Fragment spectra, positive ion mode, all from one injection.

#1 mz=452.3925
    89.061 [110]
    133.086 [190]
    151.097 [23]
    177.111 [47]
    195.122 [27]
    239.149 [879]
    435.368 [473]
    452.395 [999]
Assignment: C24H54NO6+; most likely C24H50O6 as [M+NH4]+. No structure assigned. Class: Organooxygen compounds. RT = 2.5 min.
Assigned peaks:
452.395: C24H54NO6+ precursor
435.368: C24H51O6+ (loss of NH3)
239.149: C10H23O6+
Candidates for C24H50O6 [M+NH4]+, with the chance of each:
43% CCCCCCCCCCCCCCOCCOCCOCCOCCOCCO
5% CCCCCCCCCCCCC(C)OCCOCCOCCOCCOCCO (in silico)
52% not listed

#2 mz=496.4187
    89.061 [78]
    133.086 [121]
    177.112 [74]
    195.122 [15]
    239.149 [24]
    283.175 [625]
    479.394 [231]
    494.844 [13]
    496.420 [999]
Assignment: C26H58NO7+; most likely C26H54O7 as [M+NH4]+. No structure assigned. RT = 2.5 min.
Assigned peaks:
496.420: C26H58NO7+ precursor
479.394: C26H55O7+ (loss of NH3)
283.175: C12H27O7+
Candidates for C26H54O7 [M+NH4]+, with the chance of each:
30% 3,6,9,12,15,18-Hexaoxadotriacontan-1-ol, CCCCCCCCCCCCCCOCCOCCOCCOCCOCCOCCO
7% CCCCCCCCCCCCC(C)OCCOCCOCCOCCOCCOCCO (in silico)
63% not listed

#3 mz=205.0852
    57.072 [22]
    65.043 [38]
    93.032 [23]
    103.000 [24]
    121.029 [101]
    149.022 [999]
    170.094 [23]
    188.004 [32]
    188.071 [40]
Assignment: The ion is C12H13O3+. Class: Benzene and substituted derivatives. RT = 2.5 min.
Assigned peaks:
149.022: C8H5O3+ (loss of C4H8)

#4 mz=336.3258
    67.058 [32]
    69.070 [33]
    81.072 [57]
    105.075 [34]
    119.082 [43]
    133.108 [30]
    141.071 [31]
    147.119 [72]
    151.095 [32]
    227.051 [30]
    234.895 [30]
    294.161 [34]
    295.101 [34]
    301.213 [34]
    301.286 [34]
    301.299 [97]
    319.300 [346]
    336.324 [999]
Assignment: The ion is C22H42NO+. RT = 2.6 min.
Assigned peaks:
336.324: C22H42NO+ precursor
319.300: C22H39O+ (loss of NH3)
69.070: C5H9+

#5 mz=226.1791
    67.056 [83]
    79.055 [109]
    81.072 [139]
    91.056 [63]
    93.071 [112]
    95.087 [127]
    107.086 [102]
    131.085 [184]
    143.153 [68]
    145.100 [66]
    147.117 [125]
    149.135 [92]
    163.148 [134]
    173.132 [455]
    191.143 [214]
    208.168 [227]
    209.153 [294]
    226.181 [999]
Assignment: The ion is C13H24NO2+. RT = 3.0 min.
Assigned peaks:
226.181: C13H24NO2+ precursor
209.153: C13H21O2+ (loss of NH3)
191.143: C13H19O+ (loss of H2O + NH3)
173.132: C13H17+ (loss of 2 H2O + NH3)
163.148: C12H19+ (loss of CH5NO2)
147.117: C11H15+ (loss of C2H9NO2)
145.100: C11H13+ (loss of C2H11NO2)
131.085: C10H11+ (loss of C3H13NO2)
107.086: C8H11+ (loss of C5H13NO2)

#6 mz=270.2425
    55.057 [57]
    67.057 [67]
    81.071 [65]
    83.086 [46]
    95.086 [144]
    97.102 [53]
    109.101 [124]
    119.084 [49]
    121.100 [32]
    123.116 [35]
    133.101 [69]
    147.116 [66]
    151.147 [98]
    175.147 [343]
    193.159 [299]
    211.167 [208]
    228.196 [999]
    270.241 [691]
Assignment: The ion is C16H32NO2+. RT = 3.1 min.
Assigned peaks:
270.241: C16H32NO2+ precursor
228.196: C13H26NO2+ (loss of C3H6)
193.159: C13H21O+ (loss of C3H11NO)
175.147: C13H19+ (loss of C3H13NO2)
151.147: C11H19+ (loss of C5H13NO2)
147.116: C11H15+ (loss of C5H17NO2)
133.101: C10H13+ (loss of C6H19NO2)
109.101: C8H13+ (loss of C8H19NO2)
97.102: C7H13+ (loss of C9H19NO2)
95.086: C7H11+ (loss of C9H21NO2)
83.086: C6H11+ (loss of C10H21NO2)
81.071: C6H9+ (loss of C10H23NO2)

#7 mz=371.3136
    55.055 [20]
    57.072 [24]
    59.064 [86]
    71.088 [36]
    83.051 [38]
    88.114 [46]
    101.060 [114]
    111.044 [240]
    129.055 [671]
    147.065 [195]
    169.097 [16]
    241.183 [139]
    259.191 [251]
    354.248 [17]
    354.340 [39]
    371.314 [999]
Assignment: Neutral formula C22H42O4 ([M+H]+); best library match Di(2-ethylhexyl) adipate, SMILES CCCCC(CC)COC(=O)CCCCC(=O)OCC(CC)CCCC. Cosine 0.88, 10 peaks. RT = 3.4 min.
Assigned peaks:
371.314: C22H43O4+ precursor
259.191: C14H27O4+ from *OC(=O)CCCCC(=O)OCC(CC)CCCC
147.065: C6H11O4+
129.055: C6H9O3+
111.044: C6H7O2+
101.060: C5H9O2+

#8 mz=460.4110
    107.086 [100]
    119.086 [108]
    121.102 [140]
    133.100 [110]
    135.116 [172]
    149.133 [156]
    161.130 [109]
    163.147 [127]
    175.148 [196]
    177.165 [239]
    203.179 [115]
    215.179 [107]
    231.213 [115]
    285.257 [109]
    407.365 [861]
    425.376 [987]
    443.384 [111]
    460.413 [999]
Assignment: C30H54NO2+; most likely C30H50O2 as [M+NH4]+. No structure assigned. RT = 3.6 min.
Assigned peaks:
460.413: C30H54NO2+ precursor
425.376: C30H49O+ (loss of H2O + NH3)
407.365: C30H47+ (loss of 2 H2O + NH3)
285.257: C21H33+ (loss of C9H21NO2)
215.179: C16H23+
203.179: C15H23+
175.148: C13H19+
163.147: C12H19+
149.133: C11H17+
135.116: C10H15+
133.100: C10H13+
119.086: C9H11+
107.086: C8H11+
Candidates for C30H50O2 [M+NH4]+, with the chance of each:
15% diepoxysqualene, CC(=CCCC=C(C)CCC=C(C)CCC1OC1(C)C)CCC=C(C)CCC1OC1(C)C
4% CC(=CCCC=C(C)CCC1OC1(C)C)CCC=C(C)CCC=C(C)CCC1OC1(C)C
3% Lup-20(29)-ene-2alpha,3beta-diol, C=C(C)C1CCC2(C)CCC3(C)C(CCC4C5(C)CC(O)C(O)C(C)(C)C5CCC43C)C12
78% not listed

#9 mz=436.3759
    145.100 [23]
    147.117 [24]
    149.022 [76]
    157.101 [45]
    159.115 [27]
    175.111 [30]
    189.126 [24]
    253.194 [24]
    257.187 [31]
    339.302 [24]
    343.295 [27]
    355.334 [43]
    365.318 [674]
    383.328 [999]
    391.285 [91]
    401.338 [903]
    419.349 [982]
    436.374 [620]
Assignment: C27H46O3, seen as [M+NH4]+. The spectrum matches cholestan-6-oxo-3,5-diol (LMST01010126), CC(C)CCCC(C)C1CCC2C3CC(=O)C4(O)CC(O)CCC4(C)C3CCC12C (MSI level 2). Regioisomers cannot be ruled out by MS2. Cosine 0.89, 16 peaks. RT = 3.6 min.
Assigned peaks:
436.374: C27H50NO3+ precursor
383.328: C27H43O+ (loss of 2 H2O + NH3)
365.318: C27H41+ (loss of H9NO3)
355.334: C26H43+ (loss of CH7NO3)
175.111: C12H15O+
157.101: C12H13+

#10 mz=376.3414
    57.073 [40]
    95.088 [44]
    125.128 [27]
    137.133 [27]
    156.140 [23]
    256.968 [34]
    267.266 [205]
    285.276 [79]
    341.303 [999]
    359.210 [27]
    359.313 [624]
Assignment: The ion is C21H46NO4+. Another ion of the same compound would help confirm this. RT = 3.7 min.
Assigned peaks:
341.303: C21H41O3+ (loss of H2O + NH3)

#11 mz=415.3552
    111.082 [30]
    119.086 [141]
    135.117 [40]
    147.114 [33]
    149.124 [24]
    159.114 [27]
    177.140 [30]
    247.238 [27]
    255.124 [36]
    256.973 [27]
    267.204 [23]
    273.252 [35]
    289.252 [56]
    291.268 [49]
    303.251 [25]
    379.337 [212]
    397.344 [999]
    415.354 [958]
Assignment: C28H47O2+; most likely C28H46O2 as [M+H]+. No structure assigned. RT = 3.7 min.
Assigned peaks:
415.354: C28H47O2+ precursor
397.344: C28H45O+ (loss of H2O)
379.337: C28H43+ (loss of 2 H2O)
291.268: C20H35O+ (loss of C8H12O)
289.252: C20H33O+ (loss of C8H14O)
119.086: C9H11+
Candidates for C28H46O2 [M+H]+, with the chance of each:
23% C=C1C(=C(C)C=C2CCCC3(C)C2CCC3C(C)CCCC(C)C)CC(O)CC1O
8% C=C1C(=CC=C2CCCC3(C)C2CCC3C(C)CCCC(C)C)CC(O)C(C)C1O
6% CC(C)CCCC(C)C1CC(=O)C2(C)C3=CCC4CC(O)CCC4(C)C3CCC12C
5% C=C1C(=CC=C2CCCC3(C)C2CCC3C(C)CCCC(C)(C)O)CC(O)CC1C
5% C=C1CC(C)C(O)(O)CC1=CC=C1CCCC2(C)C1CCC2C(C)CCCC(C)C
53% not listed

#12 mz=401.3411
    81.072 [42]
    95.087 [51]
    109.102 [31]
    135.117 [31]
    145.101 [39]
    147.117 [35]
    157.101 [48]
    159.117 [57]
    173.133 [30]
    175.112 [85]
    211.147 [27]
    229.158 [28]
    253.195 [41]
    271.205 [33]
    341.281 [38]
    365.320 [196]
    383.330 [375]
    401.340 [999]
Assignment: C27H45O2+; most likely C27H44O2 as [M+H]+. No structure assigned. Class: Steroids and steroid derivatives. RT = 3.7 min.
Assigned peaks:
401.340: C27H45O2+ precursor
383.330: C27H43O+ (loss of H2O)
365.320: C27H41+ (loss of 2 H2O)
271.205: C19H27O+ (loss of C8H18O)
229.158: C16H21O+ (loss of C11H24O)
211.147: C16H19+ (loss of C11H26O2)
175.112: C12H15O+
173.133: C13H17+
159.117: C12H15+
157.101: C12H13+
147.117: C11H15+
145.101: C11H13+
135.117: C10H15+
Candidates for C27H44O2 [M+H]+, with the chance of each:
25% 7-Oxocholesterol, CC(C)CCCC(C)C1CCC2C3C(=O)C=C4CC(O)CCC4(C)C3CCC12C
12% 7-Dehydrocholesterol 5,6-oxide, CC(C)CCCC(C)C1CCC2C3=CC4OC45CC(O)CCC5(C)C3CCC21C
11% alfacalcidol, C=C1C(=CC=C2CCCC3(C)C2CCC3C(C)CCCC(C)C)CC(O)CC1O
7% CC(C)CCCC(C)C1CCC2C3C(=O)C4OC45CCCCC5(C)C3CCC12C
4% CC(C)CCCC(C)C1CCC2C3C(C=O)=C4CC(O)CCC4(C)C3CCC12C
41% not listed

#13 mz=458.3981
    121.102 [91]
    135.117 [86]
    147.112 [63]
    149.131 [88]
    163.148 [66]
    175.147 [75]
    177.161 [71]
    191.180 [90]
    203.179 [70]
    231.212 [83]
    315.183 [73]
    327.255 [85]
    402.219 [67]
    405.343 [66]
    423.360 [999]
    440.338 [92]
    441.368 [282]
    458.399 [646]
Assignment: The ion is C30H52NO2+. RT = 3.7 min.
Assigned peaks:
458.399: C30H52NO2+ precursor
423.360: C30H47O+ (loss of H2O + NH3)
231.212: C17H27+
203.179: C15H23+
191.180: C14H23+
163.148: C12H19+
135.117: C10H15+
121.102: C9H13+

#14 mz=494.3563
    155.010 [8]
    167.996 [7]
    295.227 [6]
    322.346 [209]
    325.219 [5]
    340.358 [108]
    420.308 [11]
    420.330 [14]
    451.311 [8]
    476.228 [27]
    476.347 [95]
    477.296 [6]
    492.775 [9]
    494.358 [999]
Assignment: Lipid LPE O-20:1 (C25H52NO6P, [M+H]+), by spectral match. The chain is known only by its carbons and double bonds. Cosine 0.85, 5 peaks. RT = 3.8 min.
Assigned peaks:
494.358: C25H53NO6P+ precursor
476.347: C25H51NO5P+ (loss of H2O)
340.358: C22H46NO+ (loss of C3H7O5P)
322.346: C22H44N+ (loss of C3H9O6P)
155.010: C3H8O5P+

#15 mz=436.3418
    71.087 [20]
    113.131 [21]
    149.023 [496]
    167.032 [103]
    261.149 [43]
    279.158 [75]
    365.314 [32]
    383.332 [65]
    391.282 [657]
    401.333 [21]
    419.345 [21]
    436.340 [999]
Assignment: C26H46NO4+; most likely C26H42O4 as [M+NH4]+. No structure assigned. RT = 4.1 min.
Assigned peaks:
436.340: C26H46NO4+ precursor
391.282: C24H39O4+ (loss of C2H7N)
279.158: C16H23O4+ (loss of C10H23N)
149.023: C8H5O3+

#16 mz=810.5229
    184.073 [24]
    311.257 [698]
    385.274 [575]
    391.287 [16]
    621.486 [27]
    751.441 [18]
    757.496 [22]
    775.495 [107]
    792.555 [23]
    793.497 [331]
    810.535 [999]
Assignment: C44H77NO10P+; most likely C44H73O10P as [M+NH4]+. No structure assigned. Class: Glycerophospholipids. RT = 4.5 min.
Assigned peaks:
810.535: C44H77NO10P+ precursor
793.497: C44H74O10P+ (loss of NH3)
775.495: C44H72O9P+ (loss of H2O + NH3)
385.274: C25H37O3+
311.257: C19H35O3+

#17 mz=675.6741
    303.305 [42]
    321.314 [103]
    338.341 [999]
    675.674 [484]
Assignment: The ion is C44H87N2O2+. Class: Fatty Acyls. RT = 4.5 min.
Assigned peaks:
675.674: C44H87N2O2+ precursor
338.341: C22H44NO+
321.314: C22H41O+
303.305: C22H39+

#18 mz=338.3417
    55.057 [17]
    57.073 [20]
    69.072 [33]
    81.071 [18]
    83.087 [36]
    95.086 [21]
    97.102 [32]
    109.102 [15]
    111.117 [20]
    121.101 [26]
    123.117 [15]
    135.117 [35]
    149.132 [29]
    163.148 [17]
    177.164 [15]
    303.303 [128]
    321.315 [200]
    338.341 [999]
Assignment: The ion is C22H44NO+. Class: Fatty Acyls. RT = 4.6 min.
Assigned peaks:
338.341: C22H44NO+ precursor
321.315: C22H41O+ (loss of NH3)
303.303: C22H39+ (loss of H2O + NH3)
177.164: C13H21+ (loss of C9H23NO)
163.148: C12H19+ (loss of C10H25NO)
149.132: C11H17+ (loss of C11H27NO)
135.117: C10H15+
123.117: C9H15+
121.101: C9H13+
111.117: C8H15+
97.102: C7H13+
95.086: C7H11+

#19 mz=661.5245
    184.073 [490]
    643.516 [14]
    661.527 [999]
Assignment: C36H74N2O6P+; most likely C36H73N2O6P as [M+H]+. No structure assigned. Class: Sphingolipids. RT = 4.7 min.
Assigned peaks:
661.527: C36H74N2O6P+ precursor
184.073: C5H15NO4P+

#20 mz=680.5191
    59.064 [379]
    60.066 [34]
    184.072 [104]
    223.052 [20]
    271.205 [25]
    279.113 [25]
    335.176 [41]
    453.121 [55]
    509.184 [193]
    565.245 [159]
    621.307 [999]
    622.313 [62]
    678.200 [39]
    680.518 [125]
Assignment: Not annotated. RT = 4.7 min

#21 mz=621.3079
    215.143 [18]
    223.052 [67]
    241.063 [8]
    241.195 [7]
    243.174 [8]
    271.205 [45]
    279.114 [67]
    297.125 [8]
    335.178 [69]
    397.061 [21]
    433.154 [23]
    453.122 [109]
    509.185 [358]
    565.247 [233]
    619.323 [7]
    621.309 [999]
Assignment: C33H51O7P2+; most likely C33H50O7P2 as [M+H]+. No structure assigned. RT = 4.8 min.
Assigned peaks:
621.309: C33H51O7P2+ precursor
565.247: C29H43O7P2+ (loss of C4H8)
509.185: C25H35O7P2+ (loss of C8H16)
453.122: C21H27O7P2+ (loss of C12H24)
433.154: C19H31O7P2+ (loss of C14H20)
397.061: C17H19O7P2+
279.114: C15H20O3P+
271.205: C19H27O+
223.052: C11H12O3P+
215.143: C15H19O+
Candidates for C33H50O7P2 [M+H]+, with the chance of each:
30% CC(C)(C)c1ccc(OP2OCC3(CO2)COP(=O)(Oc2ccc(C(C)(C)C)cc2C(C)(C)C)OC3)c(C(C)(C)C)c1
4% CC(C)(C)c1ccc(OP2(=O)OCC3(CO2)COP(=O)(c2ccc(C(C)(C)C)cc2C(C)(C)C)OC3)c(C(C)(C)C)c1 (in silico)
66% not listed

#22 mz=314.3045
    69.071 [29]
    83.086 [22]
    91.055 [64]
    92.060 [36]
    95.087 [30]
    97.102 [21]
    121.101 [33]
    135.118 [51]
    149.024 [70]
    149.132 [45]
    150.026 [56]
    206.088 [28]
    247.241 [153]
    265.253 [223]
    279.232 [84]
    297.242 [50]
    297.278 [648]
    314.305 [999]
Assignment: The ion is C19H40NO2+. RT = 4.9 min.
Assigned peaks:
314.305: C19H40NO2+ precursor
297.278: C19H37O2+ (loss of NH3)
265.253: C18H33O+ (loss of CH7NO)
247.241: C18H31+ (loss of CH9NO2)
149.132: C11H17+ (loss of C8H23NO2)
121.101: C9H13+ (loss of C10H27NO2)

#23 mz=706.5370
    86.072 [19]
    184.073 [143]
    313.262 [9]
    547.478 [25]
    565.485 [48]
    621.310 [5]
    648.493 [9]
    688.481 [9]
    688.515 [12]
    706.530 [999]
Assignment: [M+H]+ of PC 30:0, C38H76NO8P (rule-based lipid annotation). RT = 4.9 min.
Assigned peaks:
706.530: C38H77NO8P+ precursor
648.493: C35H71NO7P+ (loss of C3H6O)
565.485: C35H65O5+ (loss of C3H12NO3P)
184.073: C5H15NO4P+

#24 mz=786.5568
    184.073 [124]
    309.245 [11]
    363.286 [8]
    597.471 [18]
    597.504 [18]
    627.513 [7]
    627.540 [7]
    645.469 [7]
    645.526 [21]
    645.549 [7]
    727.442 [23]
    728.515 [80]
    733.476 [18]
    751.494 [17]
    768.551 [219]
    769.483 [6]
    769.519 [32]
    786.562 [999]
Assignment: No confident match or formula. RT = 5.0 min

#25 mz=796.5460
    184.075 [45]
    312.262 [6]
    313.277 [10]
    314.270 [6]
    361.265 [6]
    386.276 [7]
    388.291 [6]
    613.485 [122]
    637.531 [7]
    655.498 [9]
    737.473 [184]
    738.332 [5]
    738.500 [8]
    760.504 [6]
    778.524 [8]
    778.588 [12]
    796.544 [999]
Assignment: [M+Na]+ of PC 34:2;O, C42H80NO9P. RT = 5.0 min.
Assigned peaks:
796.544: C42H80NNaO9P+ precursor
738.500: C39H74NNaO8P+ (loss of C3H6O)
737.473: C39H71NaO9P+ (loss of C3H9N)
184.075: C12H10NO+

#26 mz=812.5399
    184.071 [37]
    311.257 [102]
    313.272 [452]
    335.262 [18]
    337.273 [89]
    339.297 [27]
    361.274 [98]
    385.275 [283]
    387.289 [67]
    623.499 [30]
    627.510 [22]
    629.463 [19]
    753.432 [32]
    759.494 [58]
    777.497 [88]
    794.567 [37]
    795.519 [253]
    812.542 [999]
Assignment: The ion is C44H79NO10P+. RT = 5.0 min.
Assigned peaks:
812.542: C44H79NO10P+ precursor
795.519: C44H76O10P+ (loss of NH3)
759.494: C44H72O8P+ (loss of 2 H2O + NH3)
627.510: C37H72O5P+ (loss of C7H7NO5)
623.499: C34H72O7P+ (loss of C10H7NO3)
387.289: C25H39O3+
385.275: C25H37O3+
361.274: C23H37O3+
337.273: C21H37O3+
313.272: C19H37O3+
311.257: C19H35O3+

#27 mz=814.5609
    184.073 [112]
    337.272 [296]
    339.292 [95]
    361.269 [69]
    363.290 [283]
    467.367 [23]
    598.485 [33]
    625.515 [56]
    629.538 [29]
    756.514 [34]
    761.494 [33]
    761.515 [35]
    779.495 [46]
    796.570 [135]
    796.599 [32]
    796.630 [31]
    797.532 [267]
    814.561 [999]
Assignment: The ion is C44H81NO10P+. Class: Glycerophospholipids. RT = 5.1 min.
Assigned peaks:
814.561: C44H81NO10P+ precursor
797.532: C44H78O10P+ (loss of NH3)
761.515: C44H74O8P+ (loss of 2 H2O + NH3)
756.514: C41H75NO9P+ (loss of C3H6O)
598.485: C38H64NO4+
363.290: C23H39O3+
339.292: C24H37N+•
337.272: C21H37O3+
184.073: C5H15NO4P+

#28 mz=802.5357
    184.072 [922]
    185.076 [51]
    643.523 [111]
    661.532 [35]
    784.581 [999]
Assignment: [M+H]+ of PC 38:8, C46H76NO8P (rule-based lipid annotation). Sum composition; the individual chains are not resolved. RT = 5.2 min.
Assigned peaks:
643.523: C41H72O3P+ (loss of C5H5NO5)
184.072: C5H15NO4P+

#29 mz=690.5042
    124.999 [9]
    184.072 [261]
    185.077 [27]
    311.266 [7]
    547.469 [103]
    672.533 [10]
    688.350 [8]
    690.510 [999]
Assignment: Fragments are those of a phosphatidylcholine. Mass fits PC 29:1, C37H72NO8P, as [M+H]+. Sum composition; the individual chains are not resolved. RT = 5.3 min.
Assigned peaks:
690.510: C37H73NO8P+ precursor
547.469: C35H63O4+ (loss of C2H10NO4P)
184.072: C9H12O4+•

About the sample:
Organism or sample type: Homo sapiens
Material: cells
Dose: 200 uM
Strain: HuH-7_Lok
Genotype: scrambled control
Method: positive mode QTOF
Treatment: BSA-oleic acid
Time: 24 hours
Medium: delipidated serum DMEM
Data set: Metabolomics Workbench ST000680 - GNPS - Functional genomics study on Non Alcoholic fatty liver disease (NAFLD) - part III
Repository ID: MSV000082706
